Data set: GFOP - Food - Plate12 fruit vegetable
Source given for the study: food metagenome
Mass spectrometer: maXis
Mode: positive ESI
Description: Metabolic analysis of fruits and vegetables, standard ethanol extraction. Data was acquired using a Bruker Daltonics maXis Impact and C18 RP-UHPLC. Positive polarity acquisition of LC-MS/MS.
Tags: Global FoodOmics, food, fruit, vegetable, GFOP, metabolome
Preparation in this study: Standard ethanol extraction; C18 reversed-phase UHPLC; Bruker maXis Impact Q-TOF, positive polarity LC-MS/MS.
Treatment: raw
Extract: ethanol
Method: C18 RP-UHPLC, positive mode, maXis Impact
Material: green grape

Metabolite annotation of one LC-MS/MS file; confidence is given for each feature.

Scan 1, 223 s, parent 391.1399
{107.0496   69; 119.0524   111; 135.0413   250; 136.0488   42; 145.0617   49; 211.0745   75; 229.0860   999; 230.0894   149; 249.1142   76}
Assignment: Level 2: Piceid | C20H22O8 | [M+H]+ | OCC1OC(Oc2cc(O)cc(C=Cc3ccc(O)cc3)c2)C(O)C(O)C1O Stereochemistry is not determined. Class: Phenylpropanoids and polyketides > Stilbenes.
Fragment ions: 229.0860 C14H13O3+; 211.0745 C14H11O2+; 107.0496 C7H7O+

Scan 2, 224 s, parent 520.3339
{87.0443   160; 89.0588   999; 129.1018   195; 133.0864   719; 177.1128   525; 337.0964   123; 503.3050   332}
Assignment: [M+NH4]+ of C22H46O12: undecaethylene glycol, OCCOCCOCCOCCOCCOCCOCCOCCOCCOCCOCCO.
Fragment ions: 503.3050 C22H47O12+ (loss of NH3); 177.1128 C8H17O4+ from *CCOCCOCCOCCO; 133.0864 C6H13O3+ from *CCOCCOCCO; 89.0588 C4H9O2+ from *CCOCCO; 87.0443 C4H7O2+
Candidates for C22H46O12 [M+NH4]+, with the chance of each: undecaethylene glycol, OCCOCCOCCOCCOCCOCCOCCOCCOCCOCCOCCO, p=0.94; other, p=0.06

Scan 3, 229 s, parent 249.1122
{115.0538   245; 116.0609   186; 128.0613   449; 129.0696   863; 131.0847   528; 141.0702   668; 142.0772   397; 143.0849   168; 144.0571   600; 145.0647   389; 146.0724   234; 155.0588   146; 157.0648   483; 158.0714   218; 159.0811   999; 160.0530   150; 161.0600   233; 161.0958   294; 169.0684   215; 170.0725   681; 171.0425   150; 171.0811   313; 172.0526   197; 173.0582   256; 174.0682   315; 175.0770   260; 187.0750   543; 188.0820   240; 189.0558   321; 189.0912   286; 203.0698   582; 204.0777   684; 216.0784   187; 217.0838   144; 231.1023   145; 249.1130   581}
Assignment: Composition C14H17O4+; not identified further.
Fragment ions: 249.1130 C14H17O4+ (precursor); 216.0784 C13H12O3+•; 204.0777 C12H12O3+•; 203.0698 C12H11O3+ (loss of C2H6O); 189.0912 C12H13O2+ (loss of C2H4O2); 188.0820 C12H12O2+•; 187.0750 C12H11O2+ (loss of C2H6O2); 174.0682 C11H10O2+•; 171.0811 C12H11O+ (loss of C2H6O3); 170.0725 C12H10O+•; 161.0958 C11H13O+ (loss of C3H4O3); 161.0600 C10H9O2+ (loss of C4H8O2); 159.0811 C11H11O+ (loss of C3H6O3); 157.0648 C11H9O+ (loss of C3H8O3); 146.0724 C10H10O+•; 145.0647 C10H9O+; 144.0571 C10H8O+•; 143.0849 C11H11+; 142.0772 C11H10+•; 141.0702 C11H9+; 131.0847 C10H11+; 129.0696 C10H9+; 128.0613 C10H8+•; 116.0609 C9H8+•; 115.0538 C9H7+

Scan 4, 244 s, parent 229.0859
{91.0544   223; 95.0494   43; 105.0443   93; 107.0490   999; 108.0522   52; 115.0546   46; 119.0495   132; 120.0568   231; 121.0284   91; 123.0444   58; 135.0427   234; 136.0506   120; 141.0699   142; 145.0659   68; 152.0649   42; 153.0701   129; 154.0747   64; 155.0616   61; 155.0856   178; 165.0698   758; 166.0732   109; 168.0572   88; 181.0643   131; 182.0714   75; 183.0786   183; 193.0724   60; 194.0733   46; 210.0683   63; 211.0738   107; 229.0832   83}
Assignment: Composition C14H13O3+; not identified further. Likely class: Stilbenes.
Fragment ions: 229.0832 C14H13O3+ (precursor); 181.0643 C13H9O+ (loss of CH4O2); 165.0698 C13H9+ (loss of CH2O2 + H2O); 155.0856 C12H11+ (loss of C2H2O3); 153.0701 C12H9+ (loss of C2H4O3); 141.0699 C11H9+ (loss of C3H4O3); 123.0444 C7H7O2+; 121.0284 C7H5O2+; 120.0568 C8H8O+•; 119.0495 C8H7O+; 115.0546 C9H7+; 107.0490 C7H7O+; 95.0494 C6H7O+; 91.0544 C7H7+

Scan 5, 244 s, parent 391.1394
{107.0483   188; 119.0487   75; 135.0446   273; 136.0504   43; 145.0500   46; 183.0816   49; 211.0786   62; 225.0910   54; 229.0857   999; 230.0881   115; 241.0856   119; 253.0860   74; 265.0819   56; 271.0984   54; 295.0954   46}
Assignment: Piceid, OCC1OC(Oc2cc(O)cc(C=Cc3ccc(O)cc3)c2)C(O)C(O)C1O or a close isomer (C20H22O8, [M+H]+). Likely class: Stilbenes.
Fragment ions: 295.0954 C18H15O4+ (loss of C2H8O4); 253.0860 C16H13O3+; 241.0856 C15H13O3+; 229.0857 C14H13O3+; 225.0910 C15H13O2+; 145.0500 C6H9O4+; 135.0446 C8H7O2+; 119.0487 C8H7O+; 107.0483 C7H7O+
Candidates for C20H22O8 [M+H]+, with the chance of each: Piceid, OCC1OC(Oc2cc(O)cc(C=Cc3ccc(O)cc3)c2)C(O)C(O)C1O, p=0.32; E-Resveratroloside, OCC1OC(Oc2ccc(C=Cc3cc(O)cc(O)c3)cc2)C(O)C(O)C1O, p=0.03; other, p=0.65

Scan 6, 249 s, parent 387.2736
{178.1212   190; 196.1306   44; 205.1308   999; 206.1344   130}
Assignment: Composition C20H36N4NaO2+; not identified further.
Fragment ions: 205.1308 C10H18N2NaO+; 196.1306 C9H19NNaO2+; 178.1212 C9H14N4+•

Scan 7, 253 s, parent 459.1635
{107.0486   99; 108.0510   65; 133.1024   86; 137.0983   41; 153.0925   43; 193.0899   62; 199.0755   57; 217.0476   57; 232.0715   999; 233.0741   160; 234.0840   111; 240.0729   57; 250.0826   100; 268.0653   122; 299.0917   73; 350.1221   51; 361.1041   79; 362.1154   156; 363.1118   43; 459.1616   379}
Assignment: No annotation.

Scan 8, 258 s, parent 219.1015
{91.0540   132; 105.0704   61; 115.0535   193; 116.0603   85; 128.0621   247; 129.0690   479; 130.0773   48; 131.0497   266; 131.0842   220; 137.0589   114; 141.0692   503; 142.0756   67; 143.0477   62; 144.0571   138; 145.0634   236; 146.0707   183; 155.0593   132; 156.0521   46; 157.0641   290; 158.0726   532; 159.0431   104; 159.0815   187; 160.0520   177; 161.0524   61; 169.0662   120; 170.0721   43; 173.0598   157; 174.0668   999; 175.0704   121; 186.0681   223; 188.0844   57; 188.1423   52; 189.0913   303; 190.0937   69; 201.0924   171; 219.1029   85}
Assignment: Composition C13H15O3+; not identified further.
Fragment ions: 219.1029 C13H15O3+ (precursor); 189.0913 C12H13O2+ (loss of CH2O); 186.0681 C12H10O2+•; 174.0668 C11H10O2+•; 173.0598 C11H9O2+ (loss of C2H6O); 160.0520 C10H8O2+•; 159.0431 C10H7O2+ (loss of C3H8O); 158.0726 C11H10O+•; 157.0641 C11H9O+ (loss of C2H6O2); 144.0571 C10H8O+•; 141.0692 C11H9+ (loss of C2H6O3); 137.0589 C8H9O2+ (loss of C5H6O); 131.0497 C9H7O+ (loss of C4H8O2); 129.0690 C10H9+ (loss of C3H6O3); 128.0621 C10H8+•; 115.0535 C9H7+; 105.0704 C8H9+; 91.0540 C7H7+

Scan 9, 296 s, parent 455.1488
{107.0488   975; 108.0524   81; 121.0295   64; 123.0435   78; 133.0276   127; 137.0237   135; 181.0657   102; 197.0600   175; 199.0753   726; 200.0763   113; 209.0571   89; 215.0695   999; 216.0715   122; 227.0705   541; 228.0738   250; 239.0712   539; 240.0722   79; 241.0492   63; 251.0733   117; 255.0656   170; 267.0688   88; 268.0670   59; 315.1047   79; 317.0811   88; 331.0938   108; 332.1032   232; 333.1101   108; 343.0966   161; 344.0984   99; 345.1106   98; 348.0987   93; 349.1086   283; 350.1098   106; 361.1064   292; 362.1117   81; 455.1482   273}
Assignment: Level 2: epsilon-viniferin | C28H22O6 | [M+H]+ | Oc1ccc(C=Cc2cc(O)cc3c2C(c2cc(O)cc(O)c2)C(c2ccc(O)cc2)O3)cc1.
Fragment ions: 455.1482 C28H23O6+ (precursor); 361.1064 C22H17O5+ (loss of C6H6O); 345.1106 C22H17O4+ from *C1c2c(C=Cc3ccc(O)cc3)cc(O)cc2OC1c1ccc(O)cc1; 343.0966 C22H15O4+; 332.1032 C21H16O4+•; 317.0811 C20H13O4+; 255.0656 C15H11O4+; 241.0492 C14H9O4+; 227.0705 C14H11O3+; 215.0695 C13H11O3+; 199.0753 C13H11O2+; 197.0600 C13H9O2+; 137.0237 C7H5O3+; 133.0276 C8H5O2+; 123.0435 C7H7O2+; 107.0488 C7H7O+

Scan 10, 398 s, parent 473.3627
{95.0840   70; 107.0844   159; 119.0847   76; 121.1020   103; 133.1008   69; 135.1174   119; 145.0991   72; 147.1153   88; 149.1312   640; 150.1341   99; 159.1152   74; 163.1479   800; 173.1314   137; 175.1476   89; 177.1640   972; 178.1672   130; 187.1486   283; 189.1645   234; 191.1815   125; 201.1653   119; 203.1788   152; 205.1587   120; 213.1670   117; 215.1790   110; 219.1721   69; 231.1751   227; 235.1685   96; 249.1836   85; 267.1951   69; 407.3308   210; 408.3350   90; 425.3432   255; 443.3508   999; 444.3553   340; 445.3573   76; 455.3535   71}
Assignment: Composition C30H49O4+; not identified further. Likely class: Prenol lipids.
Fragment ions: 443.3508 C29H47O3+ (loss of CH2O); 407.3308 C29H43O+ (loss of CH6O3); 267.1951 C16H27O3+; 249.1836 C16H25O2+; 235.1685 C15H23O2+; 215.1790 C16H23+; 205.1587 C14H21O+; 203.1788 C15H23+; 187.1486 C14H19+; 177.1640 C13H21+; 175.1476 C13H19+; 173.1314 C13H17+; 163.1479 C12H19+; 135.1174 C10H15+; 133.1008 C10H13+; 119.0847 C9H11+; 107.0844 C8H11+

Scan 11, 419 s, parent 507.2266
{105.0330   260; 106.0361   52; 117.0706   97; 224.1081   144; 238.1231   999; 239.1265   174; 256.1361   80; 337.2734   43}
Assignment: Asperphenamate, C32H30N2O4, [M+H]+, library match (level 2). SMILES C(=O)(NC(COC(=O)C(Cc1ccccc1)NC(=O)c1ccccc1)Cc1ccccc1)c1ccccc1. Compound class: Carboxylic acids and derivatives.
Fragment ions: 238.1231 C16H16NO+ from *CC(Cc1ccccc1)NC(=O)c1ccccc1; 117.0706 C9H9+; 105.0330 C7H5O+ benzoyl

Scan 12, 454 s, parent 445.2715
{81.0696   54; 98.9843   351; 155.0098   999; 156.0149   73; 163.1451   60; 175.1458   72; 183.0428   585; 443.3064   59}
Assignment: Composition C23H42O6P+; not identified further. This ion alone may not settle the call.
Fragment ions: 155.0098 C3H8O5P+; 98.9843 H4O4P+; 81.0696 C6H9+

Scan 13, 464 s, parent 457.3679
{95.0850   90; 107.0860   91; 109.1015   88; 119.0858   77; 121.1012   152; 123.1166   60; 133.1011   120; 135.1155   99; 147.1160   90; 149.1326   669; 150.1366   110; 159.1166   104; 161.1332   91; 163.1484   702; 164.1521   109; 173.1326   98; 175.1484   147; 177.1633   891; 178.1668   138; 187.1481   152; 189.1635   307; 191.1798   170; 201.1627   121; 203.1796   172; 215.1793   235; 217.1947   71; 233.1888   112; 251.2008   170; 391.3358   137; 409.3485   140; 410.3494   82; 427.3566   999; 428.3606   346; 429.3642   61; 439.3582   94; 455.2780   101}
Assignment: Ion C30H49O3+, likely [M+H]+ of C30H48O3; structure open.
Fragment ions: 427.3566 C29H47O2+ (loss of CH2O); 391.3358 C29H43+ (loss of CH6O3); 251.2008 C16H27O2+; 233.1888 C16H25O+; 217.1947 C16H25+; 215.1793 C16H23+; 203.1796 C15H23+; 201.1627 C15H21+; 191.1798 C14H23+; 189.1635 C14H21+; 187.1481 C14H19+; 177.1633 C13H21+; 175.1484 C13H19+; 173.1326 C13H17+; 163.1484 C12H19+; 161.1332 C12H17+; 159.1166 C12H15+; 149.1326 C11H17+; 147.1160 C11H15+; 133.1011 C10H13+; 123.1166 C9H15+; 121.1012 C9H13+; 119.0858 C9H11+; 109.1015 C8H13+; 107.0860 C8H11+; 95.0850 C7H11+

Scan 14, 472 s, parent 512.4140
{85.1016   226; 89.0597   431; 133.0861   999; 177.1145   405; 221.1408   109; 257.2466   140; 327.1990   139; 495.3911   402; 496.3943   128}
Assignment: Composition C26H58NO8+; not identified further.
Fragment ions: 257.2466 C16H33O2+; 221.1408 C13H19NO2+•; 177.1145 C11H15NO+•; 133.0861 C6H13O3+; 89.0597 C4H9O2+; 85.1016 C6H13+

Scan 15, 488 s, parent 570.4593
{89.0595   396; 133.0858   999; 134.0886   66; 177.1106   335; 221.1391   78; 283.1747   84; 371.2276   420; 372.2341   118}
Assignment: Ion C29H64NO9+, likely [M+NH4]+ of C29H60O9; structure open. Likely class: Organooxygen compounds.
Fragment ions: 371.2276 C16H35O9+; 283.1747 C12H27O7+; 133.0858 C6H13O3+; 89.0595 C4H9O2+
Candidates for C29H60O9 [M+NH4]+, with the chance of each: CCCCCCCCCCCC(C)OCCOCCOCCOCCOCCOCCOCCOCCO, p=0.26; CCCCCCCCCCCCCOCCOCCOCCOCCOCCOCCOCCOCCO, p=0.14; CCCCCCCCCCC(CC)OCCOCCOCCOCCOCCOCCOCCOCCO (in silico), p=0.04; CCCCCCC(CCCCCC)OCCOCCOCCOCCOCCOCCOCCOCCO (in silico), p=0.03; other, p=0.53

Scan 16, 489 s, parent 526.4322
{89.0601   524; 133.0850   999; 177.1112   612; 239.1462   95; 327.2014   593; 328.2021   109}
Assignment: Ion C27H60NO8+, likely [M+NH4]+ of C27H56O8; structure open. Likely class: Organooxygen compounds.
Fragment ions: 327.2014 C14H31O8+
Candidates for C27H56O8 [M+NH4]+, with the chance of each: CCCCCCCCCCCCCOCCOCCOCCOCCOCCOCCOCCO, p=0.19; CCCCCCCCCCCC(C)OCCOCCOCCOCCOCCOCCOCCO (in silico), p=0.10; other, p=0.71

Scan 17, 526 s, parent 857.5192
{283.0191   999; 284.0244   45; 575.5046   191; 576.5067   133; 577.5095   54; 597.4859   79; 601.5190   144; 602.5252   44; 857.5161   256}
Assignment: Ion C43H79NaO13P+, likely [M+Na]+ of C43H79O13P; structure open. Likely class: Glycerophospholipids.
Fragment ions: 857.5161 C43H79NaO13P+ (precursor); 601.5190 C39H69O4+; 575.5046 C37H67O4+; 283.0191 C6H13NaO9P+

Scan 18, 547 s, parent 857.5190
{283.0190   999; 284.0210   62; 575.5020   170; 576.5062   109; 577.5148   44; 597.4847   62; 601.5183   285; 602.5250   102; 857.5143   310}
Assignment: Ion C43H79NaO13P+, likely [M+Na]+ of C43H79O13P; structure open. Likely class: Glycerophospholipids.
Fragment ions: 857.5143 C43H79NaO13P+ (precursor); 601.5183 C39H69O4+; 577.5148 C35H70NaO4+; 283.0190 C6H13NaO9P+
